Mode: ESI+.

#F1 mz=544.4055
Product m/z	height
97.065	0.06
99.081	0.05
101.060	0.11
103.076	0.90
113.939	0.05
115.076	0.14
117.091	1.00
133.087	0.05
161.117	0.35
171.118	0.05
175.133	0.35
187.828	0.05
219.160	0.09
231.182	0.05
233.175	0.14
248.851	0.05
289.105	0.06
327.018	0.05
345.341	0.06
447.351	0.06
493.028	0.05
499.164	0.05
Assigned ions: 175.133 C9H19O3+, 117.091 C6H13O2+, 103.076 C5H11O2+. Likely formula C26H54O10 ([M+NH4]+, ion C26H58NO10+). Observed at 7.9 min.
Ranked candidates for C26H54O10 [M+NH4]+: CC(O)COC(C)COC(C)COC(C)COC(C)COC(C)COC(C)COC(C)COCCO (in silico): 0.15 | CCOCC(O)COC(C)COC(C)COC(C)COC(C)COC(C)COC(C)COC(C)CO: 0.05 | CC(CO)OCC(C)OCC(C)OCC(C)OCC(C)OCC(C)OCC(C)OCC(C)OCCO (in silico): 0.05 | other: 0.75

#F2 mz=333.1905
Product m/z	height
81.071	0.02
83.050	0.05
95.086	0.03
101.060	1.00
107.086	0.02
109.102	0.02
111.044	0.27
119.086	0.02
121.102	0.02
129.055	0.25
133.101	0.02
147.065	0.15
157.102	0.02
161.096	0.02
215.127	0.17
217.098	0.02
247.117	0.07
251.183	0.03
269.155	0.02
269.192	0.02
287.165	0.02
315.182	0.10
Main product ions: 315.182 C16H27O6+, 215.127 C11H19O4+, 147.065 C6H11O4+, 129.055 C6H9O3+, 111.044 C6H7O2+, 101.060 C5H9O2+. Likely formula C16H28O7 ([M+H]+, ion C16H29O7+). Observed at 8.1 min.

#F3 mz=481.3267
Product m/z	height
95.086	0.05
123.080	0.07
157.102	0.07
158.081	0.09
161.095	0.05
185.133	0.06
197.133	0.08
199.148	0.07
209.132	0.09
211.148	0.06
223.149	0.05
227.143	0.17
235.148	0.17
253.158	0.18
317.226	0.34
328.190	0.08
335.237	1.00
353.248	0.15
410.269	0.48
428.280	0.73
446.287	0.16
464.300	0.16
Assigned ions: 428.280 C26H38NO4+, 410.269 C26H36NO3+, 335.237 C24H31O+. The ion is C26H45N2O6+. Observed at 7.6 min.

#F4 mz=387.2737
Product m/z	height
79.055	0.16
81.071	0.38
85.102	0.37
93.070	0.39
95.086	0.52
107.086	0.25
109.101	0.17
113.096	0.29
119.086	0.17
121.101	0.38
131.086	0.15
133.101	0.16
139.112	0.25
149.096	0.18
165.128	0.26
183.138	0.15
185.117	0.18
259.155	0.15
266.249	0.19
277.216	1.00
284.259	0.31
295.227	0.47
Fragment formulas: 295.227 C18H31O3+, 277.216 C18H29O2+, 121.101 C9H13+, 95.086 C7H11+, 93.070 C7H9+, 81.071 C6H9+. The ion is C21H39O6+. Observed at 7.7 min.

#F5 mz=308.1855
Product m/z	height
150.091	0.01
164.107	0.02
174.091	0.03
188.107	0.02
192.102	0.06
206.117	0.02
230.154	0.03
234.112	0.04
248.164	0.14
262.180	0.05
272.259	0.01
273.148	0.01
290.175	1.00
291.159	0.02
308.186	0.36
Assigned ions: 290.175 C17H24NO3+, 248.164 C15H22NO2+, 192.102 C11H14NO2+. Likely formula C17H25NO4 ([M+H]+, ion C17H26NO4+). Observed at 8.2 min.

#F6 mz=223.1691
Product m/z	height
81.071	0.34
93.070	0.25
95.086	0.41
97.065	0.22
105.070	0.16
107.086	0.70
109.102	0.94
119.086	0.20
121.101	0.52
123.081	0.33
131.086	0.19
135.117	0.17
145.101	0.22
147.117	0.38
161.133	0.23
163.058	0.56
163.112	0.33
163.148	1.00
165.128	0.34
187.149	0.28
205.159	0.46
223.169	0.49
Assigned ions: 163.148 C12H19+, 121.101 C9H13+, 109.102 C8H13+, 107.086 C8H11+. The ion is C14H23O2+. Observed at 8.3 min.

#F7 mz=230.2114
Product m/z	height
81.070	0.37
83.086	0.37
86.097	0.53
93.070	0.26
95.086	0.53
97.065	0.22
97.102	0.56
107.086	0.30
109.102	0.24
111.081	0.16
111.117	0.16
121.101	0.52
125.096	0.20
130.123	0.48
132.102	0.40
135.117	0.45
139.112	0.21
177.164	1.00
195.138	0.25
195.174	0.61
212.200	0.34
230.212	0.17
Peaks explained: 195.174 C13H23O+, 177.164 C13H21+, 130.123 C7H16NO+, 121.101 C9H13+, 97.102 C7H13+, 95.086 C7H11+. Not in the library, but it fragments like delta-Tridecalactone (CCCCCCCCC1CCCC(=O)O1) offset by +17.0265 = +H3N. (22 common, 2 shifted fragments) That gives C13H28NO2+. The scaffold is a hypothesis. Observed at 7.6 min.

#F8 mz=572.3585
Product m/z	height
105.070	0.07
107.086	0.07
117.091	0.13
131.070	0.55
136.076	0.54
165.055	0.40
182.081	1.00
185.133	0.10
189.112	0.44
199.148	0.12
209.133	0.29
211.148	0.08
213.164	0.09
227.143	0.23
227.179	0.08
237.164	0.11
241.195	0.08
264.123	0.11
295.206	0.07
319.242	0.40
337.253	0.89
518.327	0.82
Diagnostic: 136.076 tyrosine immonium. [M+H]+, C33H49NO7, CC(CCC(=O)NC(Cc1ccc(O)cc1)C(=O)O)C1CCC2C3C(O)CC4CC(O)CCC4(C)C3CC(O)C12C, Tyr-CA [level 2] No standard was run, so an isomer is possible. Observed at 8.3 min.

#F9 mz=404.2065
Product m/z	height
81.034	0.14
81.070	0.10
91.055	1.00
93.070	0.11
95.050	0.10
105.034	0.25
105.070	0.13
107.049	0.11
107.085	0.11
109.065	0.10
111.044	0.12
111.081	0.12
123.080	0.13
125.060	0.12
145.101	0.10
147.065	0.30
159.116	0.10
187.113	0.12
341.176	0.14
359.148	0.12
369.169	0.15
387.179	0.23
Assigned ions: 369.169 C22H25O5+, 341.176 C21H25O4+, 147.065 C6H11O4+, 105.034 C7H5O+, 91.055 C7H7+, 81.034 C5H5O+. Likely formula C22H26O6 ([M+NH4]+, ion C22H30NO6+). Observed at 7.6 min.
Ranked candidates for C22H26O6 [M+NH4]+: CC1=CC2OC3C(O)CC(C)(C34CO4)C23COC(c2ccccc2)OC3C1O: 0.30 | C=CC12OC1(C(C)C)C(O)C1OC13C1(C)CCC4=C(COC4=O)C1CC1OC123: 0.11 | C=CC1(O)C2(C(C)C)OC2C2OC23C2(C)CCC4=C(COC4=O)C2CC2OC213: 0.05 | other: 0.54

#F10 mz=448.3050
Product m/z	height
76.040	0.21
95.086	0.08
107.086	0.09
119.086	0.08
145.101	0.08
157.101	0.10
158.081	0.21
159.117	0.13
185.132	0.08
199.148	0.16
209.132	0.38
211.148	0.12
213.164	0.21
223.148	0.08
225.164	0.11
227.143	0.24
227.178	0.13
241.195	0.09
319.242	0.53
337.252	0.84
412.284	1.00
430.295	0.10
Fragments: 412.284 C26H38NO3+, 337.252 C24H33O+, 319.242 C24H31+, 227.143 C16H19O+, 209.132 C16H17+, 76.040 C2H6NO2+. The ion is C26H42NO5+. Observed at 7.8 min.

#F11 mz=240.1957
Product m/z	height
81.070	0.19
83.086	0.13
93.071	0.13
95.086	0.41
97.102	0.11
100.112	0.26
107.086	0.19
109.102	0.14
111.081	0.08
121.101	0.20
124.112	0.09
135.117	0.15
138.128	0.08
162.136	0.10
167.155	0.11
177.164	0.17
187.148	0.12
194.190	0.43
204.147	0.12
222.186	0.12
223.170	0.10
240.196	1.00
Fragments: 194.190 C13H24N+, 121.101 C9H13+, 100.112 C6H14N+, 95.086 C7H11+. The ion is C14H26NO2+. Observed at 8.1 min.
Ranked candidates: 14-amino-14-oxotetradecanoic acid, NC(=O)CCCCCCCCCCCCC(=O)O as [M+H-H2O]+ (in silico): 0.11 | azacyclopentadecane-2,15-dione, O=C1CCCCCCCCCCCCC(=O)N1 as [M+H]+: 0.09 | 13-cyanotridecanoic acid, N#CCCCCCCCCCCCCC(=O)O as [M+H]+: 0.05 | other: 0.75

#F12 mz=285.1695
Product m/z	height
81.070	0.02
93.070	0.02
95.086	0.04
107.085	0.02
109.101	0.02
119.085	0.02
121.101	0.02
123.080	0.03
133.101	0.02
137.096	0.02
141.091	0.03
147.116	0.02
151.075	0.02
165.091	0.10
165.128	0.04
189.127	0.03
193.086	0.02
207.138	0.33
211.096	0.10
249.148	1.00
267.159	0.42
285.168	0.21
Peaks explained: 267.159 C15H23O4+, 249.148 C15H21O3+, 211.096 C11H15O4+, 207.138 C13H19O2+, 165.128 C11H17O+, 165.091 C10H13O2+. Likely formula C15H24O5 ([M+H]+, ion C15H25O5+). Observed at 8.0 min.
Ranked candidates for C15H24O5 [M+H]+: Dihydroartemisinin, CC1CCC2C(C)C(O)OC3OC4(C)CCC1C32OO4: 0.15 | CC(C)(C)C1(O)CC2OCCC23COC2OCC(O)C231: 0.03 | other: 0.82

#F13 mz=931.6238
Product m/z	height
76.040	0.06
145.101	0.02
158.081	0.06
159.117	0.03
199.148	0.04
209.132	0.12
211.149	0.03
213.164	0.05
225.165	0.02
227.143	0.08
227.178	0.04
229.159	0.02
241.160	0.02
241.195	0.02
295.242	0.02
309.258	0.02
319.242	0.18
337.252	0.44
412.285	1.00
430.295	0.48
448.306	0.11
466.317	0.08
Main product ions: 448.306 C26H42NO5+, 430.295 C26H40NO4+, 412.285 C26H38NO3+, 337.252 C24H33O+, 319.242 C24H31+, 209.132 C16H17+. The ion is C52H87N2O12+. Observed at 7.8 min.
Ranked candidates for C26H43NO6 [2M+H]+: glycocholic acid, CC(CCC(=O)NCC(=O)O)C1CCC2C3C(O)CC4CC(O)CCC4(C)C3CC(O)C12C: 0.30 | CC(CCC(=O)NCC(=O)O)C1CCC2C3(O)CCC4CC(O)CCC4(C)C3CC(O)C12C: 0.08 | glycohyocholic acid, CC(CCC(=O)NCC(=O)O)C1CCC2C3C(O)C(O)C4CC(O)CCC4(C)C3CCC12C: 0.05 | other: 0.57

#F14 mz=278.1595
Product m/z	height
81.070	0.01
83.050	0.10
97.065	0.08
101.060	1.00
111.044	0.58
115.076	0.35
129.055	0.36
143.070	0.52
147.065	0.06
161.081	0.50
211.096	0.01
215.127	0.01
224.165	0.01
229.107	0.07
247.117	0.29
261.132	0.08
Main product ions: 143.070 C7H11O3+, 111.044 C6H7O2+, 101.060 C5H9O2+. The ion is C12H24NO6+. Observed at 7.6 min.

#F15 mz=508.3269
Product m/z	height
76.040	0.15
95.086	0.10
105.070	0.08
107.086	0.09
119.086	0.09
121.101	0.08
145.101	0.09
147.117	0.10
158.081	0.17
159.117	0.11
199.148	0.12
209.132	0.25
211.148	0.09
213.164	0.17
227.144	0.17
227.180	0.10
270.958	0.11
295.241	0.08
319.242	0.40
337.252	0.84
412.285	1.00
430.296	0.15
Likely formula C28H45NO7 ([M+H]+, ion C28H46NO7+). Observed at 7.9 min.

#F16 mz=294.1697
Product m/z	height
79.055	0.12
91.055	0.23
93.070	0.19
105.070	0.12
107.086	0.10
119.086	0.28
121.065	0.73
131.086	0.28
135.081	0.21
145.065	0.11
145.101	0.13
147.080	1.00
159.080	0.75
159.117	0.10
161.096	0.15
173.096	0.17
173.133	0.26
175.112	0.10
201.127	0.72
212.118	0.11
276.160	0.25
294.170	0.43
Main product ions: 159.080 C11H11O+, 147.080 C10H11O+. The ion is C16H24NO4+. Observed at 7.6 min.

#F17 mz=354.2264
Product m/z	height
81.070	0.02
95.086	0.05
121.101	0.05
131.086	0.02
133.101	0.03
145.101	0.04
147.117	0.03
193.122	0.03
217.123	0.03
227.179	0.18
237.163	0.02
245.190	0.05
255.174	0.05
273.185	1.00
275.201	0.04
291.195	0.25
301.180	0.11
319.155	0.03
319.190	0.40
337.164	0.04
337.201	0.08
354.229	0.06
Fragments: 337.201 C19H29O5+, 319.190 C19H27O4+, 301.180 C19H25O3+, 291.195 C18H27O3+, 273.185 C18H25O2+, 227.179 C17H23+. Likely formula C19H28O5 ([M+NH4]+, ion C19H32NO5+). Observed at 7.8 min.

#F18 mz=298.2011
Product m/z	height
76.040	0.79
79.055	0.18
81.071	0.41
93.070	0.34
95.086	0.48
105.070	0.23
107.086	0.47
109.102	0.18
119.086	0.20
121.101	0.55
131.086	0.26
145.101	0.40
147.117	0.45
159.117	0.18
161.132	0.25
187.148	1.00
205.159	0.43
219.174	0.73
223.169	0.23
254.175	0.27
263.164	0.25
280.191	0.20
Main product ions: 219.174 C15H23O+, 187.148 C14H19+, 121.101 C9H13+, 76.040 C2H6NO2+. The ion is C16H28NO4+. Class: Carboxylic acids and derivatives. Observed at 7.7 min.

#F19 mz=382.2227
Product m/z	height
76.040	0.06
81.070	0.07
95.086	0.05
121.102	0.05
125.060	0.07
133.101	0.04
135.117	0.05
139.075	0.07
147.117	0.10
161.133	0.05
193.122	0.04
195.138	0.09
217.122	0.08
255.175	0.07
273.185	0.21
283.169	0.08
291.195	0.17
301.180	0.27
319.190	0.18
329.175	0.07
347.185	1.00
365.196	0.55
Main product ions: 365.196 C20H29O6+, 347.185 C20H27O5+, 301.180 C19H25O3+. The ion is C20H32NO6+. Observed at 8.0 min.

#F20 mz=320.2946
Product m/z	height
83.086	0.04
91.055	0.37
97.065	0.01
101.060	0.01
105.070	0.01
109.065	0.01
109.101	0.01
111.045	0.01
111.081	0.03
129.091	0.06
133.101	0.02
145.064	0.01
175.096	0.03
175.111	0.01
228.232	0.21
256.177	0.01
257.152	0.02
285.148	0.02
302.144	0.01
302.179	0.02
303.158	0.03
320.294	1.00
Main product ions: 228.232 C14H30NO+, 111.081 C7H11O+, 91.055 C7H7+, 83.086 C6H11+. The ion is C21H38NO+. Class: Benzene and substituted derivatives. Observed at 7.6 min.
Ranked candidates for C21H38NO [M]+: benzyl-(2-hydroxydodecyl)-dimethylazanium, CCCCCCCCCCC(O)C[N+](C)(C)Cc1ccccc1: 0.18 | benzyl-(12-hydroxydodecyl)-dimethylazanium, C[N+](C)(CCCCCCCCCCCCO)Cc1ccccc1: 0.12 | benzyl-(11-hydroxydodecyl)-dimethylazanium, CC(O)CCCCCCCCCC[N+](C)(C)Cc1ccccc1: 0.05 | other: 0.65

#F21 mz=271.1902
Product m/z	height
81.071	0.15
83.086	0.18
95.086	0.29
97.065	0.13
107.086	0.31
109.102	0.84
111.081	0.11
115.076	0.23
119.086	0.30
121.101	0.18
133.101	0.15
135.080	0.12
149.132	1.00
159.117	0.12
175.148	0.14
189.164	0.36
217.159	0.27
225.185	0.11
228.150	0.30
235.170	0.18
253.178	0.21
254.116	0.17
Assigned ions: 149.132 C11H17+, 109.102 C8H13+. Likely formula C15H26O4 ([M+H]+, ion C15H27O4+). Observed at 7.7 min.

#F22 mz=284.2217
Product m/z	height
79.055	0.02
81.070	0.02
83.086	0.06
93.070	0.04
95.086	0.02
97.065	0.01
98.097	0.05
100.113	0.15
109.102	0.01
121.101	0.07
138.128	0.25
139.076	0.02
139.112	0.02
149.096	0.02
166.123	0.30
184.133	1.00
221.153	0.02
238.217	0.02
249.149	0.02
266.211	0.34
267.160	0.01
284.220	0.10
Fragment formulas: 266.211 C16H28NO2+, 184.133 C10H18NO2+, 166.123 C10H16NO+, 138.128 C9H16N+, 121.101 C9H13+, 100.113 C6H14N+. Likely formula C16H29NO3 ([M+H]+, ion C16H30NO3+). Observed at 8.3 min.
Ranked candidates for C16H29NO3 [M+H]+: O=C(O)CCCCCCCCC(=O)NC1CCCCC1 (in silico): 0.19 | other: 0.81

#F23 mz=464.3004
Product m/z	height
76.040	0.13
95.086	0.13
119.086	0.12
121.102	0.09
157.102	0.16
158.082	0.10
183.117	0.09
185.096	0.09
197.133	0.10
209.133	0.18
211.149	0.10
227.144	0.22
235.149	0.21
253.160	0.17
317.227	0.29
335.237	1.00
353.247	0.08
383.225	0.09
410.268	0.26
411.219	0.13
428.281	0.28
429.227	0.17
Main product ions: 428.281 C26H38NO4+, 410.268 C26H36NO3+, 335.237 C24H31O+, 317.227 C24H29+, 235.149 C18H19+, 227.144 C16H19O+. The ion is C26H42NO6+. Observed at 7.6 min.

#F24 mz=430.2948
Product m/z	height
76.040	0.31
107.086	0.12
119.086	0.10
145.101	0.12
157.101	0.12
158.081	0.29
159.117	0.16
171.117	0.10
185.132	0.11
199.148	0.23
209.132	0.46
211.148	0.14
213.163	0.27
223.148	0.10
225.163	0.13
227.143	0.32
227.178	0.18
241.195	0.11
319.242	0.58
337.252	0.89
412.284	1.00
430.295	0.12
Fragments: 412.284 C26H38NO3+, 337.252 C24H33O+, 319.242 C24H31+, 227.143 C16H19O+, 209.132 C16H17+, 76.040 C2H6NO2+. The ion is C26H40NO4+. Observed at 7.7 min.

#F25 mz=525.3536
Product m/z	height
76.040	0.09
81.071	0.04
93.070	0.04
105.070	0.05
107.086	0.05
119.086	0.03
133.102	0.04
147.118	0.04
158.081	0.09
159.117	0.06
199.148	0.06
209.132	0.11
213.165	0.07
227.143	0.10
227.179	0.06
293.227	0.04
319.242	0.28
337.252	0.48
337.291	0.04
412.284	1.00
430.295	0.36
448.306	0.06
Main product ions: 430.295 C26H40NO4+, 412.284 C26H38NO3+, 227.143 C16H19O+, 209.132 C16H17+, 158.081 C7H12NO3+, 76.040 C2H6NO2+. Likely formula C28H45NO7 ([M+NH4]+, ion C28H49N2O7+). Observed at 7.9 min.

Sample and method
Source given for the study: environmental samples
Instrument: Q Exactive
Setting: reef
Method: C18 reverse phase, Q Exactive
Extract: solid phase extraction (PPL), methanol elution
Material: seawater dissolved organic matter
Depth (m): 10
Data set: DOM samples from Aruba 2019
Keywords: dissolved organic matter
